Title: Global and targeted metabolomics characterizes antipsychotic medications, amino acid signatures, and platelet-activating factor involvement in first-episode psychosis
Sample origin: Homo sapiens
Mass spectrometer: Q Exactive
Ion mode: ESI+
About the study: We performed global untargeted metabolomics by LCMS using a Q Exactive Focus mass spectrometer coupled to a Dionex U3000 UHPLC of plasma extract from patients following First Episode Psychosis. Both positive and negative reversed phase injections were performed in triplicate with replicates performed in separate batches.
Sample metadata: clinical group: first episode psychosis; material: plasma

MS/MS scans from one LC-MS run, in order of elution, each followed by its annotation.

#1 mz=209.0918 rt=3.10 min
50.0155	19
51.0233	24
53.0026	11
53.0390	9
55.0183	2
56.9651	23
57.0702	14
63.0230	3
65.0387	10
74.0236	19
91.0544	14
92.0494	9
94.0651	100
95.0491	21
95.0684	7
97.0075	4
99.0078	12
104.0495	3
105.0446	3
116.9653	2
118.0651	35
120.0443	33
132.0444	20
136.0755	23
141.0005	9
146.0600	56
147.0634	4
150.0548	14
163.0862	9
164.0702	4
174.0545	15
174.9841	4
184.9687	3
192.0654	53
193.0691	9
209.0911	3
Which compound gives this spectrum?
C10H12N2O3, [M+H]+: Kynurenine or an isomer (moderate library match). Nc1ccccc1C(=O)CC(N)C(=O)O. (Organic oxygen compounds / Organooxygen compounds).
Peaks: 209.0911 C10H13N2O3+ (precursor); 192.0654 C10H10NO3+ loss of NH3; 174.0545 C10H8NO2+ loss of H2O + NH3; 164.0702 C9H10NO2+ loss of CH3NO; 163.0862 C9H11N2O+ loss of CH2O2; 150.0548 C8H8NO2+ loss of C2H5NO; 146.0600 C9H8NO+ loss of CH5NO2; 136.0755 C8H10NO+ loss of C2H3NO2; 132.0444 C8H6NO+ loss of C2H7NO2; 120.0443 C7H6NO+ loss of C3H7NO2; 118.0651 C8H8N+ loss of C2H5NO3; 105.0446 C6H5N2+; 104.0495 C7H6N+; 99.0078 C4H3O3+; 95.0491 C6H7O+; 94.0651 C6H8N+; 92.0494 C6H6N+; 91.0544 C7H7+; 74.0236 C2H4NO2+; 65.0387 C5H5+; 53.0026 C3HO+

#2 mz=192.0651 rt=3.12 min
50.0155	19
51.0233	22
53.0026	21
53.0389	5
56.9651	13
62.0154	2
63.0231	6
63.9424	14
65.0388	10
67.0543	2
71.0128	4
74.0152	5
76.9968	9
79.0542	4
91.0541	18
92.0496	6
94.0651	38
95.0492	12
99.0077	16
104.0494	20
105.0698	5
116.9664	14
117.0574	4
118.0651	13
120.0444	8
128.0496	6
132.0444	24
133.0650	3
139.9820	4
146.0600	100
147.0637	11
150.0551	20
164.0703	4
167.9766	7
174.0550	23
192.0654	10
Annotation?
The ion is C10H10NO3+. (p = 1.00).
Peaks: 192.0654 C10H10NO3+ (precursor); 174.0550 C10H8NO2+ loss of H2O; 164.0703 C9H10NO2+ loss of CO; 150.0551 C8H8NO2+ loss of C2H2O; 146.0600 C9H8NO+ loss of CH2O2; 132.0444 C8H6NO+ loss of C2H4O2; 128.0496 C9H6N+ loss of CH2O2 + H2O; 120.0444 C7H6NO+ loss of C3H4O2; 118.0651 C8H8N+ loss of C2H2O3; 105.0698 C8H9+ loss of C2HNO3; 104.0494 C7H6N+ loss of C3H4O3; 99.0077 C4H3O3+ loss of C6H7N; 95.0492 C6H7O+ loss of C4H3NO2; 94.0651 C6H8N+ loss of C4H2O3; 92.0496 C6H6N+; 91.0541 C7H7+; 79.0542 C6H7+; 65.0388 C5H5+; 63.0231 C5H3+; 53.0389 C4H5+; 53.0026 C3HO+; 51.0233 C4H3+; 50.0155 C4H2+•

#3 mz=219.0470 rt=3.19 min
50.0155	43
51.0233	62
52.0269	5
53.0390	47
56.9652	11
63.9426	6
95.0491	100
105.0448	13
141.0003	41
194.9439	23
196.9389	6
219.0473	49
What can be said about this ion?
The ion is C12H11O2S+. Class: Benzene and substituted derivatives. (p = 1.00).
Peaks: 219.0473 C12H11O2S+ (precursor); 141.0003 C6H5O2S+ loss of C6H6; 95.0491 C6H7O+; 53.0390 C4H5+; 51.0233 C4H3+; 50.0155 C4H2+•

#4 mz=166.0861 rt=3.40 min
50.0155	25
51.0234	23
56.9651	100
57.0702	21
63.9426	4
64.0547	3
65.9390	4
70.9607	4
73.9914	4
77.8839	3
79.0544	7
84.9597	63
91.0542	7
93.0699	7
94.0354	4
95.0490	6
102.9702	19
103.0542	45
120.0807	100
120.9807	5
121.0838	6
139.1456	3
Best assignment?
C9H11NO2, seen as [M+H]+; assigned to Phenylalanine, NC(Cc1ccccc1)C(=O)O. (p = 0.92).
Structure candidates for C9H11NO2 [M+H]+, most likely first: Phenylalanine, NC(Cc1ccccc1)C(=O)O (0.92); something else (0.08)
Peaks: 120.0807 C8H10N+ phenylalanine immonium; 103.0542 C8H7+ loss of CH5NO2; 95.0490 C6H7O+ loss of C3H5NO; 93.0699 C7H9+ loss of C2H3NO2; 91.0542 C7H7+ benzyl/tropylium; 79.0544 C6H7+ loss of C3H5NO2; 57.0702 C4H9+; 51.0234 C4H3+; 50.0155 C4H2+•

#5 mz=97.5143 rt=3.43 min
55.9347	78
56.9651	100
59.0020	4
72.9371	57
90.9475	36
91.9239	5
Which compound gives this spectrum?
No annotation.

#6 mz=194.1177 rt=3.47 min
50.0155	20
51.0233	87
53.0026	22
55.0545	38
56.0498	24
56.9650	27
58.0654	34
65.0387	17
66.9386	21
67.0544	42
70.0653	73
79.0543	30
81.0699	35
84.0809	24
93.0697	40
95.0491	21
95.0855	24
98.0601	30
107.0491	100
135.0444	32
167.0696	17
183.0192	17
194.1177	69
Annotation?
The ion is C11H16NO2+. (p = 0.99).
Peaks: 194.1177 C11H16NO2+ (precursor); 135.0444 C8H7O2+ loss of C3H9N; 107.0491 C7H7O+ loss of C4H9NO; 98.0601 C5H8NO+ loss of C6H8O; 95.0855 C7H11+ loss of C4H5NO2; 95.0491 C6H7O+ loss of C5H9NO; 93.0697 C7H9+; 84.0809 C5H10N+; 81.0699 C6H9+; 79.0543 C6H7+; 70.0653 C4H8N+; 67.0544 C5H7+; 65.0387 C5H5+; 58.0654 C3H8N+; 56.0498 C3H6N+; 55.0545 C4H7+; 53.0026 C3HO+; 51.0233 C4H3+; 50.0155 C4H2+•

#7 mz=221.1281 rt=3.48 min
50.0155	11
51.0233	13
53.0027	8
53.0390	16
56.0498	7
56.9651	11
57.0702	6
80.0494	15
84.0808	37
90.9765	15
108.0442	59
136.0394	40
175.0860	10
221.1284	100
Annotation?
Likely formula C12H16N2O2 ([M+H]+, ion C12H17N2O2+). (p = 0.96).
Structure candidates for C12H16N2O2 [M+H]+, most likely first: 4-(piperidin-1-ylamino)benzoic acid, O=C(O)c1ccc(NN2CCCCC2)cc1 (0.06); 1-[(2-nitrophenyl)methyl]piperidine, O=[N+]([O-])c1ccccc1CN1CCCCC1 (0.05); something else (0.89)
Peaks: 221.1284 C12H17N2O2+ (precursor); 175.0860 C10H11N2O+ loss of C2H6O; 136.0394 C7H6NO2+ loss of C5H11N; 108.0442 C6H6NO+; 84.0808 C5H10N+; 80.0494 C5H6N+; 57.0702 C4H9+; 56.0498 C3H6N+; 53.0390 C4H5+; 53.0027 C3HO+; 51.0233 C4H3+; 50.0155 C4H2+•

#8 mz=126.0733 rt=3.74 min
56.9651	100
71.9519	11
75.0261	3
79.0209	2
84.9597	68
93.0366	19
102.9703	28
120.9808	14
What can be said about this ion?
No confident match or formula.

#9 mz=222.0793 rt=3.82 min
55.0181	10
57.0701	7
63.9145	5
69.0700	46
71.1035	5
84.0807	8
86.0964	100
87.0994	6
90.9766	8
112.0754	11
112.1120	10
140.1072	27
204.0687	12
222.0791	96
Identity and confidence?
Likely formula C8H15NO4S ([M+H]+, ion C8H16NO4S+). (p = 0.95).
Structure candidates for C8H15NO4S [M+H]+, most likely first: O=C(CCS(=O)(=O)O)N1CCCCC1 (in silico) (0.18); something else (0.82)
Peaks: 222.0791 C8H16NO4S+ (precursor); 204.0687 C8H14NO3S+ loss of H2O; 140.1072 C8H14NO+ loss of H2O3S; 112.1120 C7H14N+; 112.0754 C6H10NO+; 86.0964 C5H12N+; 84.0807 C5H10N+; 69.0700 C5H9+; 57.0701 C4H9+; 55.0181 C3H3O+

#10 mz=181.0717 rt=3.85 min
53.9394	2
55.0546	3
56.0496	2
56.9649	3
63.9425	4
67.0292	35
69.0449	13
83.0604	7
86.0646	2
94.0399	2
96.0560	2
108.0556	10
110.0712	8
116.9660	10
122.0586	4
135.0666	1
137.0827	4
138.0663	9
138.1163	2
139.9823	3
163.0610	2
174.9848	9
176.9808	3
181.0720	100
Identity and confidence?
[M+H]+ of C7H8N4O2. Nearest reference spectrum Theobromine, Cn1cnc2c1c(=O)[nH]c(=O)n2C; the fit is partial, so an isomer is as likely. Belongs to Organoheterocyclic compounds > Imidazopyrimidines.
Peaks: 181.0720 C7H9N4O2+ (precursor); 163.0610 C7H7N4O+ loss of H2O; 138.0663 C6H8N3O+ loss of HNCO; 135.0666 C6H7N4+ loss of CH2O2; 122.0586 C5H6N4+•; 110.0712 C5H8N3+ loss of C2HNO2; 108.0556 C5H6N3+ loss of C2H3NO2; 83.0604 C4H7N2+ loss of C3H2N2O2; 69.0449 C3H5N2+; 67.0292 C3H3N2+

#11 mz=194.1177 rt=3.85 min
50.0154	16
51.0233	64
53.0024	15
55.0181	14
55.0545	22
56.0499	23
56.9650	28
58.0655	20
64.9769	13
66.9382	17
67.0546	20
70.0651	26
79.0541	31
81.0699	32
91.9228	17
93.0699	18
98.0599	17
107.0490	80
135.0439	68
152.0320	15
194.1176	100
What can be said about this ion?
The ion is C11H16NO2+. (p = 0.99).
Peaks: 194.1176 C11H16NO2+ (precursor); 135.0439 C8H7O2+ loss of C3H9N; 107.0490 C7H7O+ loss of C4H9NO; 98.0599 C5H8NO+ loss of C6H8O; 93.0699 C7H9+; 81.0699 C6H9+; 79.0541 C6H7+; 70.0651 C4H8N+; 67.0546 C5H7+; 58.0655 C3H8N+; 56.0499 C3H6N+; 55.0545 C4H7+; 55.0181 C3H3O+; 53.0024 C3HO+; 51.0233 C4H3+; 50.0154 C4H2+•

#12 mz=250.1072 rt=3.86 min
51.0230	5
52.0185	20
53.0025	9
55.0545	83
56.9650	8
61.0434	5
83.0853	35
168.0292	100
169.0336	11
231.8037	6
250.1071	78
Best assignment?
Tentative composition C13H16NO4+. (p = 0.59).
Peaks: 250.1071 C13H16NO4+ (precursor); 168.0292 C7H6NO4+ loss of C6H10; 83.0853 C6H11+; 55.0545 C4H7+; 53.0025 C3HO+; 52.0185 C3H2N+; 51.0230 C4H3+

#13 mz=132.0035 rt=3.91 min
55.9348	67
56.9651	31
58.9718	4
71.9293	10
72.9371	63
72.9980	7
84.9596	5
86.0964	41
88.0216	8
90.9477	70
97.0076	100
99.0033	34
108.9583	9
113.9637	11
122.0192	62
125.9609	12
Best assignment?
No confident match or formula.

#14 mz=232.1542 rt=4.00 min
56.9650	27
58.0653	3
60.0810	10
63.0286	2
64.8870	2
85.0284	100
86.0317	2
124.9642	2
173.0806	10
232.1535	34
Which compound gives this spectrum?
acylcarnitine; CAR 4:0; C11H21NO4; [M+H]+. Branching and the place of the chain on the backbone are not determined.
Peaks: 232.1535 C11H22NO4+ (precursor); 173.0806 C8H13O4+ loss of C3H9N; 85.0284 C4H5O2+; 60.0810 C3H10N+

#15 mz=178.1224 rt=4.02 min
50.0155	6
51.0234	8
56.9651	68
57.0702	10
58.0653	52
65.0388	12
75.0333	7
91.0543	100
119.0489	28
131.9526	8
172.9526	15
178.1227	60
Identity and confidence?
The ion is C11H16NO+. (p = 0.93).
Structure candidates for C11H16NO [M]+, most likely first: trimethyl(phenacyl)azanium, C[N+](C)(C)CC(=O)c1ccccc1 (0.30); something else (0.70)
Peaks: 178.1227 C11H16NO+ (precursor); 119.0489 C8H7O+ loss of C3H9N; 91.0543 C7H7+ loss of C4H9NO; 65.0388 C5H5+; 58.0653 C3H8N+; 57.0702 C4H9+; 51.0234 C4H3+

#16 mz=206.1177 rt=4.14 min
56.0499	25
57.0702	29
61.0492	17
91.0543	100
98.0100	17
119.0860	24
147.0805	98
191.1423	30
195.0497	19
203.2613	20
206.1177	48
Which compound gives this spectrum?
The ion is C12H16NO2+. (p = 0.98).
Structure candidates for C12H17NO3 [M+H-H2O]+, most likely first: N-[2-hydroxy-3-(2-methylphenoxy)propyl]acetamide, CC(=O)NCC(O)COc1ccccc1C (0.10); something else (0.90)
Peaks: 206.1177 C12H16NO2+ (precursor); 147.0805 C10H11O+ loss of C2H5NO; 119.0860 C9H11+ loss of C3H5NO2; 91.0543 C7H7+; 57.0702 C4H9+; 56.0499 C3H6N+

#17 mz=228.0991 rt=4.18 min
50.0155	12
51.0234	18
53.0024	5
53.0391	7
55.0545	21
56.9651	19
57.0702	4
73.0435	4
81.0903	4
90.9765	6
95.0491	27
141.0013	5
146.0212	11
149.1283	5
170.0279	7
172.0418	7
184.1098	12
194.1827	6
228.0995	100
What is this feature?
The ion is C12H15NNaO2+. This ion alone may not settle the call. (p = 0.92).
Peaks: 228.0995 C12H15NNaO2+ (precursor); 184.1098 C11H15NNa+ loss of CO2; 146.0212 C6H5NNaO2+ loss of C6H10; 95.0491 C6H7O+; 57.0702 C4H9+; 55.0545 C4H7+; 53.0391 C4H5+; 53.0024 C3HO+; 51.0234 C4H3+; 50.0155 C4H2+•

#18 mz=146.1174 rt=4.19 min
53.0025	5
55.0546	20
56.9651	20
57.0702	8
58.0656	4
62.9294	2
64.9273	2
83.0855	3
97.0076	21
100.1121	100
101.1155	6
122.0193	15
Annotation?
The ion is C7H16NO2+. Class: Carboxylic acids and derivatives. (p = 1.00).
Peaks: 100.1121 C6H14N+ loss of CH2O2; 58.0656 C3H8N+ loss of C4H8O2; 57.0702 C4H9+ loss of C3H7NO2; 55.0546 C4H7+ loss of C3H9NO2; 53.0025 C3HO+ loss of C4H15NO
